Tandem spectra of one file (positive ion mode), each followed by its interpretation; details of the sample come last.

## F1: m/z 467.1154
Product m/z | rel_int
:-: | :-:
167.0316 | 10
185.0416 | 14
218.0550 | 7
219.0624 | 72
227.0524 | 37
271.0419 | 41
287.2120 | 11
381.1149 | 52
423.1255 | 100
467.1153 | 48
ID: Likely formula C19H24O12 ([M+Na]+, ion C19H24NaO12+). Likely class: Organooxygen compounds. Confidence 0.96. Eluted at 4.6 min.
Peak assignments: 167.0316 C6H8NaO4+ | 185.0416 C6H10NaO5+ | 219.0624 C10H12NaO4+ | 227.0524 C8H12NaO6+ | 271.0419 C9H12NaO8+ | 381.1149 C16H22NaO9+ (loss of C3H2O3) | 423.1255 C18H24NaO10+ (loss of CO2) | 467.1153 C19H24NaO12+ precursor

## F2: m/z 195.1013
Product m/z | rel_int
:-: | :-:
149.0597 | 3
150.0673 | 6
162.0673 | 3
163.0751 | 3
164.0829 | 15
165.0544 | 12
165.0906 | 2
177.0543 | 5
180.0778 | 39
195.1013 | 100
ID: Composition C11H15O3+; not identified further. Confidence 1.00. Eluted at 4.6 min.
Peak assignments: 149.0597 C9H9O2+ (loss of C2H6O) | 150.0673 C9H10O2+• | 163.0751 C10H11O2+ (loss of CH4O) | 164.0829 C10H12O2+• | 165.0544 C9H9O3+ (loss of C2H6) | 165.0906 C10H13O2+ (loss of CH2O) | 180.0778 C10H12O3+• | 195.1013 C11H15O3+ precursor

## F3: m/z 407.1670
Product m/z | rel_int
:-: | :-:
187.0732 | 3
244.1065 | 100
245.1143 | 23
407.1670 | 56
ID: Likely formula C19H28O8 ([M+Na]+, ion C19H28NaO8+). Confidence 0.99. Eluted at 4.6 min.
Peak assignments: 244.1065 C13H17NaO3+• | 245.1143 C13H18NaO3+ | 407.1670 C19H28NaO8+ precursor

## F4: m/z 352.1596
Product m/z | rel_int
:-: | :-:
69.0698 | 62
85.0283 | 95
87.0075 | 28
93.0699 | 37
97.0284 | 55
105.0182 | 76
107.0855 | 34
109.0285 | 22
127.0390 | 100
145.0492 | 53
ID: Likely formula C14H22O9 ([M+NH4]+, ion C14H26NO9+). Confidence 0.96. Eluted at 4.6 min.
Structure candidates for C14H22O9 [M+NH4]+, most likely first: CC(C)=CCOC1OC(COC(=O)CC(=O)O)C(O)C(O)C1O (in silico), p=0.10 | C=CC(C)(C)OC1OC(COC(=O)CC(=O)O)C(O)C(O)C1O (in silico), p=0.04 | something else, p=0.86
Peak assignments: 69.0698 C5H9+ | 85.0283 C4H5O2+ | 87.0075 C3H3O3+ | 93.0699 C7H9+ | 97.0284 C5H5O2+ | 105.0182 C3H5O4+ | 107.0855 C8H11+ | 109.0285 C6H5O2+ | 127.0390 C6H7O3+ | 145.0492 C6H9O4+

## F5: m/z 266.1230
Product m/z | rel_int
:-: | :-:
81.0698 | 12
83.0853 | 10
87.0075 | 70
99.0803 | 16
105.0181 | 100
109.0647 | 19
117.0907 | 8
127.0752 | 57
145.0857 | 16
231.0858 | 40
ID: Composition C10H20NO7+; not identified further. Confidence 1.00. Eluted at 4.6 min.
Peak assignments: 81.0698 C6H9+ | 83.0853 C6H11+ | 87.0075 C3H3O3+ | 99.0803 C6H11O+ | 105.0181 C3H5O4+ | 109.0647 C7H9O+ | 117.0907 C6H13O2+ | 127.0752 C7H11O2+ | 145.0857 C7H13O3+ | 231.0858 C10H15O6+ (loss of H2O + NH3)

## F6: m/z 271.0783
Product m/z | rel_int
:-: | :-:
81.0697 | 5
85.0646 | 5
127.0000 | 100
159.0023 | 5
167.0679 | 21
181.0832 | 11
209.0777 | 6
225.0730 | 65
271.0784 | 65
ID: Likely formula C10H16O7 ([M+Na]+, ion C10H16NaO7+). Confidence 0.93. Eluted at 4.6 min.
Peak assignments: 81.0697 C6H9+ | 85.0646 C5H9O+ | 127.0000 C3H4NaO4+ | 167.0679 C7H12NaO3+ | 181.0832 C8H14NaO3+ (loss of C2H2O4) | 209.0777 C9H14NaO4+ (loss of CH2O3) | 225.0730 C9H14NaO5+ (loss of CH2O2) | 271.0784 C10H16NaO7+ precursor

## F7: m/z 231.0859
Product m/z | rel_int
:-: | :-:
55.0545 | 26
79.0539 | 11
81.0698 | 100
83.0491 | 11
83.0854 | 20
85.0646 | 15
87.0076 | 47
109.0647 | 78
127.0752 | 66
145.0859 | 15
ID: Composition C10H15O6+; not identified further. Confidence 0.99. Eluted at 4.7 min.
Peak assignments: 55.0545 C4H7+ | 79.0539 C6H7+ | 81.0698 C6H9+ | 83.0491 C5H7O+ | 83.0854 C6H11+ | 85.0646 C5H9O+ | 87.0076 C3H3O3+ | 109.0647 C7H9O+ | 127.0752 C7H11O2+ | 145.0859 C7H13O3+ (loss of C3H2O3)

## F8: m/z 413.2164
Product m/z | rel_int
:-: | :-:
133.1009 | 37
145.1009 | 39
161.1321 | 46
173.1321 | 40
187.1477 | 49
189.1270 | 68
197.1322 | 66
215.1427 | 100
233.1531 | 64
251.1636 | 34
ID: Composition C21H33O8+; not identified further. Likely class: Prenol lipids. Confidence 0.99. Eluted at 4.7 min.
Peak assignments: 133.1009 C10H13+ | 145.1009 C11H13+ | 161.1321 C12H17+ | 173.1321 C13H17+ | 187.1477 C14H19+ | 189.1270 C13H17O+ | 197.1322 C15H17+ | 215.1427 C15H19O+ | 233.1531 C15H21O2+ | 251.1636 C15H23O3+

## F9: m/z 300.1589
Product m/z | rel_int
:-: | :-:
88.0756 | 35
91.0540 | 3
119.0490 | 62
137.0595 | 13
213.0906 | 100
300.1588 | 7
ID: Likely formula C18H21NO3 ([M+H]+, ion C18H22NO3+). Confidence 0.99. Eluted at 4.7 min.
Peak assignments: 88.0756 C4H10NO+ | 119.0490 C8H7O+ | 137.0595 C8H9O2+ | 213.0906 C14H13O2+ (loss of C4H9NO) | 300.1588 C18H22NO3+ precursor

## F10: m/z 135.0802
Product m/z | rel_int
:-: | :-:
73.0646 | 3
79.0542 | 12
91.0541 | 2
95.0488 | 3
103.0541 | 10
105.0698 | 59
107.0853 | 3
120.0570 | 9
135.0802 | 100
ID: Composition C9H11O+; not identified further. May be an in-source fragment. Confidence 1.00. Eluted at 4.7 min.
Peak assignments: 79.0542 C6H7+ (loss of C3H4O) | 95.0488 C6H7O+ (loss of C3H4) | 103.0541 C8H7+ (loss of CH4O) | 105.0698 C8H9+ (loss of CH2O) | 107.0853 C8H11+ (loss of CO) | 120.0570 C8H8O+• | 135.0802 C9H11O+ precursor

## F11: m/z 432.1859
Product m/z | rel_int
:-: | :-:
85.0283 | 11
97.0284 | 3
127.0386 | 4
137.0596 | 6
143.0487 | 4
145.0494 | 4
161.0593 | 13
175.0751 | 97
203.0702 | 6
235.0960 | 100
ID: Likely formula C19H26O10 ([M+NH4]+, ion C19H30NO10+). Confidence 1.00. Eluted at 4.8 min.
Peak assignments: 85.0283 C4H5O2+ | 137.0596 C8H9O2+ | 145.0494 C6H9O4+ | 161.0593 C10H9O2+ | 175.0751 C11H11O2+ | 203.0702 C12H11O3+ | 235.0960 C13H15O4+

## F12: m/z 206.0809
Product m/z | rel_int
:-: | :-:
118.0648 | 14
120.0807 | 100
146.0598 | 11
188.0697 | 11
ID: Composition C11H12NO3+; not identified further. May be an in-source fragment. Confidence 1.00. Eluted at 4.9 min.
Peak assignments: 118.0648 C8H8N+ (loss of C3H4O3) | 120.0807 C8H10N+ (loss of C3H2O3) | 146.0598 C9H8NO+ (loss of C2H4O2) | 188.0697 C11H10NO2+ (loss of H2O)

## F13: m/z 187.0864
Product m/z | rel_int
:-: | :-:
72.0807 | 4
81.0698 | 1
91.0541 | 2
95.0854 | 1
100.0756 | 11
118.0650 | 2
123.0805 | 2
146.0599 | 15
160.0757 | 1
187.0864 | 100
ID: Composition C11H11N2O+; not identified further. Confidence 0.99. Eluted at 4.9 min.
Peak assignments: 91.0541 C7H7+ (loss of C4H4N2O) | 118.0650 C8H8N+ (loss of C3H3NO) | 146.0599 C9H8NO+ (loss of C2H3N) | 160.0757 C10H10NO+ (loss of HCN) | 187.0864 C11H11N2O+ precursor

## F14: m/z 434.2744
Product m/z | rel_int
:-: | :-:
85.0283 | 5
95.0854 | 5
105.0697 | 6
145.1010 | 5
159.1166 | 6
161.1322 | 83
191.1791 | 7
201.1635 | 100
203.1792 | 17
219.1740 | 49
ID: Likely formula C21H36O8 ([M+NH4]+, ion C21H40NO8+). Likely class: Prenol lipids. Confidence 0.99. Eluted at 4.9 min.
Peak assignments: 85.0283 C4H5O2+ | 95.0854 C7H11+ | 105.0697 C8H9+ | 145.1010 C11H13+ | 159.1166 C12H15+ | 161.1322 C12H17+ | 191.1791 C14H23+ | 201.1635 C15H21+ | 203.1792 C15H23+ | 219.1740 C15H23O+

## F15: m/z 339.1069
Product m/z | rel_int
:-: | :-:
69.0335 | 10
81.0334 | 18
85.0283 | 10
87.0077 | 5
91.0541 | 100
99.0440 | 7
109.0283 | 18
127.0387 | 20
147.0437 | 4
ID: Composition C16H19O8+; not identified further. Confidence 1.00. Eluted at 4.9 min.
Peak assignments: 69.0335 C4H5O+ | 81.0334 C5H5O+ | 85.0283 C4H5O2+ | 87.0077 C3H3O3+ | 91.0541 C7H7+ | 99.0440 C5H7O2+ | 109.0283 C6H5O2+ | 127.0387 C6H7O3+

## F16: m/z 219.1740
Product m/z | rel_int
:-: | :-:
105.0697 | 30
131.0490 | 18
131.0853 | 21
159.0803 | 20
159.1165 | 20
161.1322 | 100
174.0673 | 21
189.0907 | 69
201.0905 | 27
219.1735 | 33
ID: Composition C15H23O+; not identified further. Confidence 0.92. Eluted at 4.9 min.
Peak assignments: 105.0697 C8H9+ | 131.0853 C10H11+ (loss of C5H12O) | 159.1165 C12H15+ (loss of C3H8O) | 161.1322 C12H17+ (loss of C3H6O) | 219.1735 C15H23O+ precursor

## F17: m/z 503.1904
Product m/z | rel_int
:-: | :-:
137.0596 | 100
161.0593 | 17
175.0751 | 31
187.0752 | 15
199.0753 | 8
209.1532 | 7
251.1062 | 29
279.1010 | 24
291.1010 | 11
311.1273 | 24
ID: Composition C26H31O10+; not identified further. Confidence 1.00. Eluted at 5.0 min.
Peak assignments: 137.0596 C8H9O2+ | 161.0593 C10H9O2+ | 175.0751 C11H11O2+ | 187.0752 C12H11O2+ | 199.0753 C13H11O2+ | 209.1532 C13H21O2+ | 251.1062 C17H15O2+ | 279.1010 C18H15O3+ | 291.1010 C19H15O3+ | 311.1273 C19H19O4+

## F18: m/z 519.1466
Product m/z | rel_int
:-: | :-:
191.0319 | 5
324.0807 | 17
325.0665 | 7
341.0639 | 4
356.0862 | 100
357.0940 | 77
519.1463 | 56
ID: Likely formula C23H28O12 ([M+Na]+, ion C23H28NaO12+). Confidence 0.97. Eluted at 5.0 min.
Peak assignments: 191.0319 C8H8NaO4+ | 324.0807 C13H17NaO8+• | 356.0862 C17H17NaO7+• | 357.0940 C17H18NaO7+ | 519.1463 C23H28NaO12+ precursor

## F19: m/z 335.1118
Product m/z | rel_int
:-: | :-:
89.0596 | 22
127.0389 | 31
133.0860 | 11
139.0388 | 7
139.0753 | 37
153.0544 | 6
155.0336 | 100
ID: Likely formula C17H18O7 ([M+H]+, ion C17H19O7+). Confidence 0.84. Eluted at 5.0 min.
Peak assignments: 89.0596 C4H9O2+ | 127.0389 C6H7O3+ | 133.0860 C6H13O3+ | 139.0388 C7H7O3+ | 139.0753 C8H11O2+ | 153.0544 C8H9O3+ | 155.0336 C7H7O4+

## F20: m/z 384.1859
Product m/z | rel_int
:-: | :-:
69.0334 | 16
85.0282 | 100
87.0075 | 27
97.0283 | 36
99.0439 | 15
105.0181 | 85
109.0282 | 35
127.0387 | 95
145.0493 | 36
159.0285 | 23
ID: Likely formula C15H26O10 ([M+NH4]+, ion C15H30NO10+). Likely class: Organooxygen compounds. Confidence 1.00. Eluted at 5.1 min.
Structure candidates for C15H26O10 [M+NH4]+, most likely first: CCCCOCCOC1OC(COC(=O)CC(=O)O)C(O)C(O)C1O (in silico), p=0.19 | something else, p=0.81
Peak assignments: 69.0334 C4H5O+ | 85.0282 C4H5O2+ | 87.0075 C3H3O3+ | 97.0283 C5H5O2+ | 99.0439 C5H7O2+ | 105.0181 C3H5O4+ | 109.0282 C6H5O2+ | 127.0387 C6H7O3+ | 145.0493 C6H9O4+ | 159.0285 C6H7O5+

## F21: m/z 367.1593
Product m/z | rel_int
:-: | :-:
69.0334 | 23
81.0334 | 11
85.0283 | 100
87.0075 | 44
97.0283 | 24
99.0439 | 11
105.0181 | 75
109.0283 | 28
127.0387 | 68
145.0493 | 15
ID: Likely formula C15H26O10 ([M+H]+, ion C15H27O10+). Likely class: Fatty Acyls. Confidence 0.97. Eluted at 5.1 min.
Peak assignments: 69.0334 C4H5O+ | 81.0334 C5H5O+ | 85.0283 C4H5O2+ | 87.0075 C3H3O3+ | 97.0283 C5H5O2+ | 99.0439 C5H7O2+ | 105.0181 C3H5O4+ | 109.0283 C6H5O2+ | 127.0387 C6H7O3+ | 145.0493 C6H9O4+

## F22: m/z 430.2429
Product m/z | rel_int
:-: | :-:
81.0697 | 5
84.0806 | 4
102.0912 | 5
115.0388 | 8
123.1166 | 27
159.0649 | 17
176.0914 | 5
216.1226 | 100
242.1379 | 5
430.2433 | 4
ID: Composition C21H36NO8+; not identified further. Likely class: Carboxylic acids and derivatives. Confidence 0.99. Eluted at 5.1 min.
Peak assignments: 81.0697 C6H9+ | 84.0806 C5H10N+ | 102.0912 C5H12NO+ | 115.0388 C5H7O3+ | 123.1166 C9H15+ | 159.0649 C7H11O4+ | 176.0914 C7H14NO4+ | 216.1226 C10H18NO4+ | 242.1379 C12H20NO4+ | 430.2433 C21H36NO8+ precursor

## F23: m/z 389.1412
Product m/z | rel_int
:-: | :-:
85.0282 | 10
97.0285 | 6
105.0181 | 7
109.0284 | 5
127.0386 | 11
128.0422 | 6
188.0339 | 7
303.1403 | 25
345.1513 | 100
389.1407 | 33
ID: Likely formula C15H26O10 ([M+Na]+, ion C15H26NaO10+). Likely class: Fatty Acyls. Confidence 0.97. Eluted at 5.1 min.
Peak assignments: 85.0282 C4H5O2+ | 97.0285 C5H5O2+ | 105.0181 C3H5O4+ | 109.0284 C6H5O2+ | 127.0386 C6H7O3+ | 303.1403 C12H24NaO7+ (loss of C3H2O3) | 345.1513 C14H26NaO8+ (loss of CO2) | 389.1407 C15H26NaO10+ precursor

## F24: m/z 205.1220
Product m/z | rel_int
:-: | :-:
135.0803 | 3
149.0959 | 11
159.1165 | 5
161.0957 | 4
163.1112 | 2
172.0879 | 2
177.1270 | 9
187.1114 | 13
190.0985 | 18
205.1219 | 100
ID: Composition C13H17O2+; not identified further. Confidence 1.00. Eluted at 5.1 min.
Peak assignments: 135.0803 C9H11O+ (loss of C4H6O) | 149.0959 C10H13O+ (loss of C3H4O) | 159.1165 C12H15+ (loss of CH2O2) | 161.0957 C11H13O+ (loss of C2H4O) | 163.1112 C11H15O+ (loss of C2H2O) | 177.1270 C12H17O+ (loss of CO) | 187.1114 C13H15O+ (loss of H2O) | 190.0985 C12H14O2+• | 205.1219 C13H17O2+ precursor

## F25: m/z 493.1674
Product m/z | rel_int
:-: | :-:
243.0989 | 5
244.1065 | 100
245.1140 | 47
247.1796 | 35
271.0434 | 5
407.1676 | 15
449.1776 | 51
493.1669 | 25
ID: Likely formula C22H30O11 ([M+Na]+, ion C22H30NaO11+). Confidence 0.92. Eluted at 5.1 min.
Peak assignments: 243.0989 C13H16NaO3+ | 244.1065 C13H17NaO3+• | 245.1140 C13H18NaO3+ | 407.1676 C19H28NaO8+ (loss of C3H2O3) | 449.1776 C21H30NaO9+ (loss of CO2) | 493.1669 C22H30NaO11+ precursor

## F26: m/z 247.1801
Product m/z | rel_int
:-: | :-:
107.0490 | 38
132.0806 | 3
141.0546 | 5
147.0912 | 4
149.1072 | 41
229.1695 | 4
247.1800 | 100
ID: Likely formula C15H22N2O ([M+H]+, ion C15H23N2O+). Likely class: Pyridines and derivatives. Confidence 1.00. Eluted at 5.2 min.
Structure candidates for C15H22N2O [M+H]+, most likely first: CCCCCC(=O)N1CCCC1c1cccnc1, p=0.26 | CC(C)CCC(=O)N1CCCC1c1cccnc1 (in silico), p=0.07 | something else, p=0.67
Peak assignments: 107.0490 C7H7O+ | 132.0806 C9H10N+ | 147.0912 C9H11N2+ | 149.1072 C9H13N2+ (loss of C6H10O) | 229.1695 C15H21N2+ (loss of H2O) | 247.1800 C15H23N2O+ precursor

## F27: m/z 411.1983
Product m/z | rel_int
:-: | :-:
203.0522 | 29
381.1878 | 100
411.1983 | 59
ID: Likely formula C19H32O8 ([M+Na]+, ion C19H32NaO8+). Confidence 0.97. Eluted at 5.2 min.
Peak assignments: 203.0522 C6H12NaO6+ | 381.1878 C18H30NaO7+ (loss of CH2O) | 411.1983 C19H32NaO8+ precursor

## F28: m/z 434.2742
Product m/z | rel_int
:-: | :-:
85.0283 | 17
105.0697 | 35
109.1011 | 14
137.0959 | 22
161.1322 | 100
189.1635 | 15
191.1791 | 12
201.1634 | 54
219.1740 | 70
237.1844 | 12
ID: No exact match. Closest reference: a known compound, CC(=O)CCC1=C(C)C(OC2OC(CO)C(O)C(O)C2O)C(O)CC1(C)C ([M+NH4]+ 406.2435), shifted by +28.0313 (+C2H4). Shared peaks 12, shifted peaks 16. So [M+NH4]+ of C21H36O8. The link is tentative. Eluted at 5.3 min.
Peak assignments: 85.0283 C4H5O2+ | 105.0697 C8H9+ | 109.1011 C8H13+ | 137.0959 C9H13O+ | 161.1322 C12H17+ | 191.1791 C14H23+ | 201.1634 C15H21+ | 219.1740 C15H23O+ | 237.1844 C15H25O2+

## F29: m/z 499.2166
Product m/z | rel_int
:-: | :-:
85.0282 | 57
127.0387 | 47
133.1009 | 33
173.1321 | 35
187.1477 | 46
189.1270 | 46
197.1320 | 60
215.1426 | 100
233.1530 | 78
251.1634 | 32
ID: Composition C24H35O11+; not identified further. Confidence 0.97. Eluted at 5.3 min.
Peak assignments: 85.0282 C4H5O2+ | 127.0387 C6H7O3+ | 133.1009 C10H13+ | 173.1321 C13H17+ | 187.1477 C14H19+ | 189.1270 C13H17O+ | 197.1320 C15H17+ | 215.1426 C15H19O+ | 233.1530 C15H21O2+ | 251.1634 C15H23O3+

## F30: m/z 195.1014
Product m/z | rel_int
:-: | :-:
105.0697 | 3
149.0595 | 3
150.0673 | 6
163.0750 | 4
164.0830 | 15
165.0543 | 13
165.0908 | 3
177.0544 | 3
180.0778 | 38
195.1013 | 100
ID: Composition C11H15O3+; not identified further. Confidence 1.00. Eluted at 5.3 min.
Peak assignments: 105.0697 C8H9+ (loss of C3H6O3) | 149.0595 C9H9O2+ (loss of C2H6O) | 150.0673 C9H10O2+• | 163.0750 C10H11O2+ (loss of CH4O) | 164.0830 C10H12O2+• | 165.0543 C9H9O3+ (loss of C2H6) | 165.0908 C10H13O2+ (loss of CH2O) | 180.0778 C10H12O3+• | 195.1013 C11H15O3+ precursor

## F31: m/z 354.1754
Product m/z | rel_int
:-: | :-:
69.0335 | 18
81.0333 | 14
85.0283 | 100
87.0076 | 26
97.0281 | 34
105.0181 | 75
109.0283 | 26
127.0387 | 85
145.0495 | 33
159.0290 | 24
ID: Likely formula C14H24O9 ([M+NH4]+, ion C14H28NO9+). Likely class: Fatty Acyls. Confidence 0.99. Eluted at 5.3 min.
Structure candidates for C14H24O9 [M+NH4]+, most likely first: CC(C)CCOC1OC(COC(=O)CC(=O)O)C(O)C(O)C1O (in silico), p=0.07 | CCCCCOC1OC(COC(=O)CC(=O)O)C(O)C(O)C1O (in silico), p=0.05 | something else, p=0.88
Peak assignments: 69.0335 C4H5O+ | 81.0333 C5H5O+ | 85.0283 C4H5O2+ | 87.0076 C3H3O3+ | 97.0281 C5H5O2+ | 105.0181 C3H5O4+ | 109.0283 C6H5O2+ | 127.0387 C6H7O3+ | 145.0495 C6H9O4+ | 159.0290 C6H7O5+

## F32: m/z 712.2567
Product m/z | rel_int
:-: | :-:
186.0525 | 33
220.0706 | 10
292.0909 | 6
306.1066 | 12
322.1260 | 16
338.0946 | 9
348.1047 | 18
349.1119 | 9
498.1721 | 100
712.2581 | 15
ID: Likely formula C34H43NO14 ([M+Na]+, ion C34H43NNaO14+). Confidence 0.93. Eluted at 5.3 min.
Peak assignments: 186.0525 C9H9NNaO2+ | 306.1066 C14H19NaO6+• | 322.1260 C14H21NNaO6+ | 348.1047 C15H19NNaO7+ | 349.1119 C14H21O10+ | 498.1721 C24H29NNaO9+ | 712.2581 C34H43NNaO14+ precursor

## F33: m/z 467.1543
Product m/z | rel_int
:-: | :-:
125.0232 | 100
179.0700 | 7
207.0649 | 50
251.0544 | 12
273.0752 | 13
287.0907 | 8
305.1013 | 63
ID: Composition C22H27O11+; not identified further. Confidence 1.00. Eluted at 5.3 min.
Peak assignments: 125.0232 C6H5O3+ | 179.0700 C10H11O3+ | 207.0649 C11H11O4+ | 251.0544 C12H11O6+ | 273.0752 C15H13O5+ | 287.0907 C16H15O5+ | 305.1013 C16H17O6+

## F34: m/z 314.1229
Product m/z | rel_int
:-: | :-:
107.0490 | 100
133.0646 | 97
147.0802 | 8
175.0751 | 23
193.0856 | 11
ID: Likely formula C14H16O7 ([M+NH4]+, ion C14H20NO7+). Confidence 0.94. Eluted at 5.4 min.
Structure candidates for C14H16O7 [M+NH4]+, most likely first: O=C(O)CC(=O)OC(CCc1ccc(O)cc1)CC(=O)O (in silico), p=0.21 | something else, p=0.79
Peak assignments: 107.0490 C7H7O+ | 133.0646 C9H9O+ | 147.0802 C10H11O+ | 175.0751 C11H11O2+ | 193.0856 C11H13O3+

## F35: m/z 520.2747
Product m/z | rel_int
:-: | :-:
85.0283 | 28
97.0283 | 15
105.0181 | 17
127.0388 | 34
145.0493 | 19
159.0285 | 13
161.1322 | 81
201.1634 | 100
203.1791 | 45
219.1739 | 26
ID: Likely formula C24H38O11 ([M+NH4]+, ion C24H42NO11+). Confidence 0.97. Eluted at 5.4 min.
Peak assignments: 85.0283 C4H5O2+ | 97.0283 C5H5O2+ | 105.0181 C3H5O4+ | 127.0388 C6H7O3+ | 145.0493 C6H9O4+ | 159.0285 C6H7O5+ | 161.1322 C12H17+ | 201.1634 C15H21+ | 203.1791 C15H23+ | 219.1739 C15H23O+

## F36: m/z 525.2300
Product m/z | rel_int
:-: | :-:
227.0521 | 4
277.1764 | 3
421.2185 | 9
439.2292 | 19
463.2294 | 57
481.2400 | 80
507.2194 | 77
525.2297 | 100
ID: Likely formula C24H38O11 ([M+Na]+, ion C24H38NaO11+). Confidence 0.95. Eluted at 5.4 min.
Peak assignments: 227.0521 C8H12NaO6+ | 421.2185 C21H34NaO7+ | 439.2292 C21H36NaO8+ (loss of C3H2O3) | 463.2294 C23H36NaO8+ (loss of CH2O3) | 481.2400 C23H38NaO9+ (loss of CO2) | 507.2194 C24H36NaO10+ (loss of H2O) | 525.2297 C24H38NaO11+ precursor

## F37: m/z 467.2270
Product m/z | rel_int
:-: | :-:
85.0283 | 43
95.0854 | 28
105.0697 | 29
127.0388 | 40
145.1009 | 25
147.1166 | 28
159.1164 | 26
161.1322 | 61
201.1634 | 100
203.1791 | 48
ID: Composition C24H35O9+; not identified further. Likely class: Prenol lipids. Confidence 0.93. Eluted at 5.4 min.
Peak assignments: 85.0283 C4H5O2+ | 95.0854 C7H11+ | 105.0697 C8H9+ | 127.0388 C6H7O3+ | 145.1009 C11H13+ | 147.1166 C11H15+ | 159.1164 C12H15+ | 161.1322 C12H17+ | 201.1634 C15H21+ | 203.1791 C15H23+

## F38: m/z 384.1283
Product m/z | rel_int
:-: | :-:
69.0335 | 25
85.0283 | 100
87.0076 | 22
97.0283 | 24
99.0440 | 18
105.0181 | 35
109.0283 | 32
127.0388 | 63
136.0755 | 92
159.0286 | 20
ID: Composition C17H22NO9+; not identified further. Confidence 0.97. Eluted at 5.5 min.
Peak assignments: 69.0335 C4H5O+ | 85.0283 C4H5O2+ | 87.0076 C3H3O3+ | 97.0283 C5H5O2+ | 99.0440 C5H7O2+ | 105.0181 C3H5O4+ | 109.0283 C6H5O2+ | 127.0388 C6H7O3+ | 136.0755 C8H10NO+ | 159.0286 C6H7O5+

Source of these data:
Sample origin: Nicotiana benthamiana
Instrument: Q Exactive
Genotype: transient expression of PmSPS1 and KOMT1
Project: Transient expression of SPS, KOMT1, and CYP719A26 from kava
Tags: PmCYP719A26, kava
